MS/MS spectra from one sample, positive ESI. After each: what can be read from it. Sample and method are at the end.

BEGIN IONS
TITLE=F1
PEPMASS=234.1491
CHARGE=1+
55.054 23 C4H7+
58.065 12 C3H8N+
69.070 42 C5H9+
81.070 12 C6H9+
91.054 11 C7H7+
115.054 16 C9H7+
123.044 32 C7H7O2+
129.070 37 C10H9+
131.049 27 C9H7O+
137.060 11 C8H9O2+
143.049 24
143.086 20 C11H11+
147.044 29 C9H7O2+
148.052 16 C9H8O2+•
149.060 56 C9H9O2+
157.065 36 C11H9O+
161.060 87 C10H9O2+
162.068 22 C10H10O2+•
164.071 99 C9H10NO2+
170.060 11
171.116 12 C13H15+
175.076 100 C11H11O2+
END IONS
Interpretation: Ion formula C14H20NO2+; adduct and structure open. Confidence 1.00. Observed at 3.8 min.

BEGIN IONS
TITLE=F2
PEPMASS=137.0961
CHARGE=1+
53.039 2
53.939 6
55.054 6 C4H7+
65.038 19 C5H5+
67.054 27 C5H7+
69.070 4
70.942 2
79.054 6 C6H7+
81.070 12 C6H9+
91.054 100 C7H7+
94.041 7
95.049 4
95.085 2
107.086 4 C8H11+
109.065 9 C7H9O+
109.101 4 C8H13+
119.049 5
END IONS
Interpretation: Ion C9H13O+, likely [M+H]+ of C9H12O; structure open. Confidence 0.98. Observed at 3.9 min.
Ranked candidates for C9H12O [M+H]+: 1-Phenyl-1-propanol, CCC(O)c1ccccc1 10%; (Ethoxymethyl)benzene, CCOCc1ccccc1 6%; none of these 84%

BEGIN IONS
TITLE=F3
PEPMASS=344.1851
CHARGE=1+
72.081 3
115.054 4 C9H7+
137.060 100 C8H9O2+
143.049 48 C10H7O+
145.065 4 C10H9O+
149.060 4 C9H9O2+
151.075 40 C9H11O2+
160.052 3
175.075 97 C11H11O2+
177.091 7 C11H13O2+
192.102 9 C11H14NO2+
193.109 7
207.081 4
235.075 5
237.091 2
239.107 6 C16H15O2+
241.122 5 C16H17O2+
267.101 10 C17H15O3+
269.117 6 C17H17O3+
299.128 19 C18H19O4+
301.143 5 C18H21O4+
344.185 27 C20H26NO4+ (precursor)
END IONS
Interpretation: [M]+ of C20H26NO4: Tembetarine, COc1ccc(CC2c3cc(O)c(OC)cc3CC[N+]2(C)C)cc1O, or an isomer much like it. Likely class: Isoquinolines and derivatives. Confidence 0.91. Observed at 3.9 min.
Ranked candidates for C20H26NO4 [M]+: COc1cc(CC2c3cc(O)c(OC)cc3CC[N+]2(C)C)ccc1O 6%; Tembetarine, COc1ccc(CC2c3cc(O)c(OC)cc3CC[N+]2(C)C)cc1O 5%; COc1ccc(CC2c3cc(OC)c(O)cc3CC[N+]2(C)C)cc1O 4%; none of these 85%

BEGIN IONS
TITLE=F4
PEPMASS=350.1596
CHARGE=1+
79.054 19 C6H7+
81.070 72 C6H9+
109.065 100 C7H9O+
119.085 43 C9H11+
121.065 24 C8H9O+
127.075 16 C7H11O2+
135.044 26 C8H7O2+
137.060 49 C8H9O2+
147.080 15 C10H11O+
152.071 35 C8H10NO2+
157.101 19 C12H13+
159.080 41 C11H11O+
159.117 16 C12H15+
161.095 16 C11H13O+
171.117 16 C13H15+
175.112 22 C12H15O+
185.098 14
198.076 50 C9H12NO4+
199.112 34 C14H15O+
203.107 25 C13H15O2+
215.107 13 C14H15O2+
217.123 28 C14H17O2+
END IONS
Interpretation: Ion formula C18H24NO6+; adduct and structure open. Confidence 0.99. Observed at 3.9 min.

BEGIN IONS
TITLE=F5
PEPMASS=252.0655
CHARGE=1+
104.107 2
141.070 11
154.065 3
167.073 24 C12H9N+•
168.081 100 C12H10N+
178.065 21 C13H8N+
180.081 38 C13H10N+
196.076 39 C13H10NO+
206.060 32 C14H8NO+
207.068 5
208.076 2
224.071 24
252.066 19 C15H10NO3+ (precursor)
END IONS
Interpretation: Ion C15H10NO3+, likely [M+H]+ of C15H9NO3; structure open. Confidence 0.85. Observed at 3.9 min.

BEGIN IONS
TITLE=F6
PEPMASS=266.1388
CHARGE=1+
57.033 3
84.923 2
91.054 4
129.070 4
137.060 23 C8H9O2+
146.059 4
156.081 5 C11H10N+
157.065 4 C11H9O+
163.062 3
164.071 12 C9H10NO2+
164.107 7 C10H14NO+
174.092 3
175.076 6 C11H11O2+
177.079 3
184.075 4
190.084 3
191.094 8
192.065 100 C10H10NO3+
192.102 17 C11H14NO2+
220.097 31 C12H14NO3+
225.934 2
END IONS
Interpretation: Ion formula C14H20NO4+; adduct and structure open. Confidence 0.99. Observed at 4.0 min.

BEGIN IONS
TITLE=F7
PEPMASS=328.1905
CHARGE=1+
107.049 100 C7H7O+
121.065 12 C8H9O+
137.060 3
138.063 2
145.065 20 C10H9O+
147.081 5 C10H11O+
151.075 18 C9H11O2+
158.073 3
163.076 8 C10H11O2+
165.092 8 C10H13O2+
174.069 3
176.083 4
177.091 7 C11H13O2+
189.091 28 C12H13O2+
191.107 3 C12H15O2+
199.952 2
252.115 7
256.108 2
268.110 3
283.134 14
285.149 3
328.191 12 C20H26NO3+ (precursor)
END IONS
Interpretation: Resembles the [M+H]+ spectrum of Armepavine (COc1cc2c(cc1OC)C(Cc1ccc(O)cc1)N(C)CC2, m/z 314.1751); the precursor differs by +CH2. 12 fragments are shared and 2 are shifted. Ion C20H26NO3+, neutral C20H25NO3. Reads as one more CH2 (methylated form or homolog). The link is tentative. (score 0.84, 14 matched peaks). Observed at 4.0 min.

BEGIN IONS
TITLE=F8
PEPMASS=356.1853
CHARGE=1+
70.065 7 C4H8N+
72.081 100 C4H10N+
226.099 3
257.117 6 C16H17O3+
279.102 6 C18H15O3+
280.110 14 C18H16O3+•
284.105 3
285.112 9 C17H17O4+
296.105 10 C18H16O4+•
311.128 8 C19H19O4+
356.185 26 C21H26NO4+ (precursor)
END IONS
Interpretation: Ion formula C21H26NO4+; adduct and structure open. Confidence 0.99. Observed at 4.0 min.

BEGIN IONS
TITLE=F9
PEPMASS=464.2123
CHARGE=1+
69.033 11 C4H5O+
74.996 5
85.028 100 C4H5O2+
87.044 4 C4H7O2+
97.028 16 C5H5O2+
99.044 6 C5H7O2+
109.028 13 C6H5O2+
127.039 24 C6H7O3+
137.059 6 C8H9O2+
145.049 14 C6H9O4+
182.814 4
283.075 5
310.058 6
311.067 9
END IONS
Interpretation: Ion C20H34NO11+, likely [M+NH4]+ of C20H30O11; structure open. Likely class: Organooxygen compounds. Confidence 0.95. Observed at 4.1 min.
Ranked candidates for C20H30O11 [M+NH4]+: OCC1OC(OCC2OC(OCCc3ccccc3)C(O)C(O)C2O)C(O)C(O)C1O 13%; Phenethyl sophoroside, OCC1OC(OC2C(OCCc3ccccc3)OC(CO)C(O)C2O)C(O)C(O)C1O 7%; none of these 80%

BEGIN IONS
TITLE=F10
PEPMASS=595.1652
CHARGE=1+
287.055 6 C15H11O6+
299.055 26 C16H11O6+
311.055 11 C17H11O6+
327.050 3
329.066 100 C17H13O7+
339.086 5 C19H15O6+
341.065 2
353.065 28 C19H13O7+
359.076 13 C18H15O8+
367.081 9 C20H15O7+
371.076 3
383.076 29 C20H15O8+
395.077 20
413.087 61 C21H17O9+
431.098 69 C21H19O10+
449.108 54 C21H21O11+
END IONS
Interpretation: Ion formula C27H31O15+; adduct and structure open. Confidence 1.00. Observed at 4.2 min.

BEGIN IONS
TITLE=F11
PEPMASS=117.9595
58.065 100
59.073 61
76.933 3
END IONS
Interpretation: Unknown. Observed at 4.2 min.

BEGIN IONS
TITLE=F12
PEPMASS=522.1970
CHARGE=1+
81.033 3
119.049 3
122.060 5 C7H8NO+
137.060 34 C8H9O2+
147.044 7 C9H7O2+
154.086 6 C8H12NO2+
175.039 27 C10H7O3+
207.066 100 C11H11O4+
351.108 5 C17H19O8+
END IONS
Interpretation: Ion formula C25H32NO11+; adduct and structure open. Confidence 1.00. Observed at 4.3 min.

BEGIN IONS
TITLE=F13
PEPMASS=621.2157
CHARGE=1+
95.010 4
185.042 9 C6H10NaO5+
201.037 18 C6H10NaO6+
203.052 55 C6H12NaO6+
217.047 3
231.063 3
232.071 100 C11H13NaO4+•
233.079 25 C11H14NaO4+
381.117 2
411.141 29 C21H24NaO7+
441.153 3
459.165 3
621.217 16 C28H38NaO14+ (precursor)
END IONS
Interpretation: Ion C28H38NaO14+, likely [M+Na]+ of C28H38O14; structure open. Confidence 1.00. Observed at 4.4 min.
Ranked candidates for C28H38O14 [M+Na]+: COc1cc(C(OC2OC(CO)C(O)C(O)C2O)C(CO)Oc2c(OC)cc(C=CCO)cc2OC)cc(OC)c1O 49%; COc1cc(C(O)C(COC2OC(CO)C(O)C(O)C2O)Oc2c(OC)cc(CC=CO)cc2OC)cc(OC)c1O 10%; COc1cc(C(O)C(COC2C(O)OC(CO)C(O)C2O)Oc2c(OC)cc(C=CCO)cc2OC)cc(OC)c1O 4%; none of these 37%

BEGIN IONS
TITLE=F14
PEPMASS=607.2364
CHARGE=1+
137.059 3
185.042 3
189.052 23 C9H10NaO3+
192.961 3
254.192 3
444.175 15 C22H29NaO8+•
445.183 100 C22H30NaO8+
607.235 26 C28H40NaO13+ (precursor)
END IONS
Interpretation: Ion C28H40NaO13+, likely [M+Na]+ of C28H40O13; structure open. Likely class: Lignan glycosides. Confidence 0.95. Observed at 4.4 min.
Ranked candidates for C28H40O13 [M+Na]+: COc1cc(CC(CO)C(CO)Cc2cc(OC)c(OC3OC(CO)C(O)C(O)C3O)c(OC)c2)cc(OC)c1O 45%; COCC(Cc1cc(OC)c(O)c(OC)c1)C(COC1OC(CO)C(O)C(O)C1O)Cc1cc(O)c(O)c(OC)c1 4%; COc1cc(CC(CO)C(COC2OC(CO)C(O)C(O)C2O)Cc2cc(OC)c(O)c(OC)c2)cc(OC)c1O 3%; none of these 48%

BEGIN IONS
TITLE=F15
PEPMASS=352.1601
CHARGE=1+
61.028 5 C2H5O2+
67.054 3
69.033 35 C4H5O+
69.070 68 C5H9+
71.049 6 C4H7O+
73.028 5 C3H5O2+
81.033 21 C5H5O+
81.070 2
85.028 100 C4H5O2+
87.007 46 C3H3O3+
97.028 69 C5H5O2+
99.044 19 C5H7O2+
105.018 37 C3H5O4+
108.044 2
109.028 28 C6H5O2+
111.080 2
117.018 2
127.039 46 C6H7O3+
129.018 5 C5H5O4+
140.966 3
145.050 9 C6H9O4+
159.029 16 C6H7O5+
END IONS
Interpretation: Ion C14H26NO9+, likely [M+NH4]+ of C14H22O9; structure open. Confidence 0.97. Observed at 4.4 min.
Ranked candidates for C14H22O9 [M+NH4]+: CC(C)=CCOC1OC(COC(=O)CC(=O)O)C(O)C(O)C1O (in silico) 10%; C=CC(C)(C)OC1OC(COC(=O)CC(=O)O)C(O)C(O)C1O (in silico) 4%; none of these 86%

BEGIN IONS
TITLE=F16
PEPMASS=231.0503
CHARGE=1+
53.039 20 C4H5+
55.054 7 C4H7+
68.052 4
69.033 70 C4H5O+
71.049 7 C4H7O+
72.081 26
81.033 39 C5H5O+
85.028 42 C4H5O2+
87.008 21 C3H3O3+
97.028 100 C5H5O2+
99.044 8 C5H7O2+
109.028 8 C6H5O2+
116.070 18
143.922 5
173.037 4
END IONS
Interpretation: Ion formula C9H11O7+; adduct and structure open. Confidence 0.99. Observed at 4.4 min.
Ranked candidates: O=C(O)CC(=O)OCC1OC(O)C(O)C(O)C1O as [M+H-2H2O]+ 25%; O=C1CC(=O)OC2C(O)C(O)OC(CO1)C2O as [M+H-H2O]+ 5%; none of these 70%

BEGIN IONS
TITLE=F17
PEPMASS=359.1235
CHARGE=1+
91.054 9 C7H7+
107.049 17 C7H7O+
107.085 17 C8H11+
135.044 49 C8H7O2+
135.080 22 C9H11O+
136.052 8
137.060 7 C8H9O2+
150.019 7 C7H4NO3+
153.055 11 C8H9O3+
162.018 10
163.075 28 C10H11O2+
167.107 7 C10H15O2+
178.013 6
179.107 7 C11H15O2+
180.029 19 C8H6NO4+
197.117 18
204.029 65 C10H6NO4+
216.066 9 C12H10NO3+
285.063 100 C15H11NO5+•
313.058 28 C16H11NO6+•
314.066 68 C16H12NO6+
342.097 40 C18H16NO6+
END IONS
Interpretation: Level 4: C18H18N2O6 | [M+H]+. Observed at 4.5 min.

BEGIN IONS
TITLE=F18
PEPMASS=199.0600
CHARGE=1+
53.038 3
55.018 4 C3H3O+
65.038 11 C5H5+
67.054 11 C5H7+
74.096 5
77.038 10 C6H5+ phenyl
95.049 86 C6H7O+
97.028 5 C5H5O2+
110.036 4
111.044 4 C6H7O2+
121.028 4 C7H5O2+
123.044 4 C7H7O2+
125.023 27 C6H5O3+
140.047 100 C7H8O3+•
END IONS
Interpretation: Syringic acid, C9H10O5, [M+H]+, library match (level 2). SMILES COc1cc(C(=O)O)cc(OC)c1O Isomers are not excluded. Class: Benzene and substituted derivatives. Observed at 4.5 min.

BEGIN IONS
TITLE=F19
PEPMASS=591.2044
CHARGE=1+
95.010 5
113.021 3 C3H6NaO3+
130.086 5
185.042 13 C6H10NaO5+
201.037 26 C6H10NaO6+
202.060 5
203.053 82 C6H12NaO6+
232.071 100 C11H13NaO4+•
233.079 18
351.105 4
365.120 2 C16H22NaO8+
381.129 16 C20H22NaO6+
397.129 2
411.142 3 C21H24NaO7+
429.153 4
591.206 22 C27H36NaO13+ (precursor)
END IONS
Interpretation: Level 3: related to the [M+Na]+ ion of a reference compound, COc1ccc(C(OC2OC(CO)C(O)C(O)C2O)C(CO)Oc2ccc(C=CCO)cc2OC)cc1O, with +CH2O (+30.0106 Da). 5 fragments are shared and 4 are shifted. Likely C27H36O13, observed as [M+Na]+. The scaffold is a hypothesis. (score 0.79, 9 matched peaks). Observed at 4.5 min.

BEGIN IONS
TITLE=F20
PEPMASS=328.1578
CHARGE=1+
69.033 100 C4H5O+
76.021 16 C2H6NS+
81.050 2
83.049 3
109.101 5 C8H13+
113.006 7 C5H5OS+
122.112 2
137.060 2
139.112 23 C9H15O+
144.048 3
151.075 8 C9H11O2+
181.050 4 C9H9O4+
183.048 14 C9H11O2S+
198.052 4
207.139 5
221.064 2
239.111 3
306.252 2
319.826 2
END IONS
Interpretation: Ion formula C16H26NO4S+; adduct and structure open. Likely class: Carboxylic acids and derivatives. Confidence 0.95. Observed at 4.5 min.

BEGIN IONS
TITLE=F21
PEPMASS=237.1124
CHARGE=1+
55.934 27
91.054 14 C7H7+
115.054 8 C9H7+
129.070 76 C10H9+
131.049 8 C9H7O+
131.085 82 C10H11+
137.059 9 C8H9O2+
141.070 59 C11H9+
144.057 8
145.065 11 C10H9O+
157.065 39 C11H9O+
158.073 29 C11H10O+•
159.080 41 C11H11O+
161.096 7 C11H13O+
169.065 23 C12H9O+
170.073 12 C12H10O+•
174.068 100 C11H10O2+•
175.076 12 C11H11O2+
186.068 17 C12H10O2+•
189.091 79 C12H13O2+
201.091 27 C13H13O2+
219.102 16
END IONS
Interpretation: Ion C13H17O4+, likely [M+H]+ of C13H16O4; structure open. Confidence 0.91. Observed at 4.5 min.
Ranked candidates for C13H16O4 [M+H]+: COc1cc(C2OCC3COCC32)ccc1O 11%; 7,7-bis(hydroxymethyl)-3-methoxy-8H-naphthalen-2-ol, COc1cc2c(cc1O)CC(CO)(CO)C=C2 3%; none of these 86%

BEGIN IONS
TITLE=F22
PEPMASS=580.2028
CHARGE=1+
81.033 5 C5H5O+
85.028 7 C4H5O2+
97.028 6 C5H5O2+
109.028 6 C6H5O2+
123.044 11 C7H7O2+
127.039 9 C6H7O3+
135.044 5 C8H7O2+
137.059 10 C8H9O2+
147.044 10 C9H7O2+
153.054 6 C8H9O3+
161.059 29 C10H9O2+
163.074 4
167.070 10 C9H11O3+
175.075 15 C11H11O2+
179.070 45 C10H11O3+
180.078 70 C10H12O3+•
181.086 9 C10H13O3+
265.084 4
283.096 4
297.111 5 C18H17O4+
315.123 100 C18H19O5+
332.149 8 C18H22NO5+
END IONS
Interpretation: Ion formula C27H34NO13+; adduct and structure open. Confidence 0.92. Observed at 4.7 min.

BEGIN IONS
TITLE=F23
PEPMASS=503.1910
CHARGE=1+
85.028 5 C4H5O2+
105.070 3 C8H9+
133.065 5 C9H9O+
137.060 100 C8H9O2+
161.060 18 C10H9O2+
175.076 34 C11H11O2+
187.076 15 C12H11O2+
199.075 9 C13H11O2+
219.081 6 C16H11O+
231.081 4
247.076 7 C17H11O2+
251.107 26 C17H15O2+
259.075 3 C18H11O2+
263.107 4 C18H15O2+
279.103 20
291.103 12
292.111 5
311.129 15
323.129 4
END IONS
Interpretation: C26H32O11, seen as [M+H-H2O]+. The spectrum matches Dehydrodiconiferyl alcohol 4-O-beta-D-glucopyranoside, COc1cc(C2Oc3c(OC)cc(C=CCO)cc3C2CO)ccc1OC1OC(CO)C(O)C(O)C1O (MSI level 2). A positional isomer or stereoisomer could give the same spectrum. (2-arylbenzofuran flavonoids). Observed at 4.7 min.

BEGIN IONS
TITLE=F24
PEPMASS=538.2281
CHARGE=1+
85.028 3 C4H5O2+
131.048 3 C9H7O+
137.060 100 C8H9O2+
149.059 10 C9H9O2+
161.060 24 C10H9O2+
162.067 2
163.039 2
175.076 38 C11H11O2+
187.076 12 C12H11O2+
193.086 6 C11H13O3+
199.075 5 C13H11O2+
205.086 4 C12H13O3+
247.076 3
251.107 14 C17H15O2+
259.076 3
263.106 2
279.102 21
291.103 7
309.115 2
311.128 19 C19H19O4+
311.165 2
323.129 5
END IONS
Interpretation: C26H32O11, [M+NH4]+: Dehydrodiconiferyl alcohol 4-O-beta-D-glucopyranoside or an isomer (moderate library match). c1(OC2OC(CO)C(O)C(O)C2O)ccc(C2Oc3c(OC)cc(C=CCO)cc3C2CO)cc1OC. Class: Phenylpropanoids and polyketides / 2-arylbenzofuran flavonoids. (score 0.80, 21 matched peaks). Observed at 4.7 min.

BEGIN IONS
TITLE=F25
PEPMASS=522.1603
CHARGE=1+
71.041 3
127.039 3
137.023 11 C7H5O3+
147.044 7 C9H7O2+
164.070 6 C9H10NO2+
167.070 9 C9H11O3+
175.039 39 C10H7O3+
207.065 100 C11H11O4+
224.229 4
293.054 4
295.097 6 C18H15O4+
END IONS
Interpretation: Ion formula C24H28NO12+; adduct and structure open. Likely class: Cinnamic acids and derivatives. Confidence 0.95. Observed at 4.8 min.

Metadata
Sample origin: Piper
Instrument: Orbitrap ID-X
Study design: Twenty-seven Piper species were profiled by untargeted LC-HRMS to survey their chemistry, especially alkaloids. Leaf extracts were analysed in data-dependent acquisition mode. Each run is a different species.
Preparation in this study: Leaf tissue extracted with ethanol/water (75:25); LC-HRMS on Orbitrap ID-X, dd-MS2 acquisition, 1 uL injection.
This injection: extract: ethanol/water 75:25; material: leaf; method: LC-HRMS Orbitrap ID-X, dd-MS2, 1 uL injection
Project: Piper Plants LC-HRMS Screening
Tags: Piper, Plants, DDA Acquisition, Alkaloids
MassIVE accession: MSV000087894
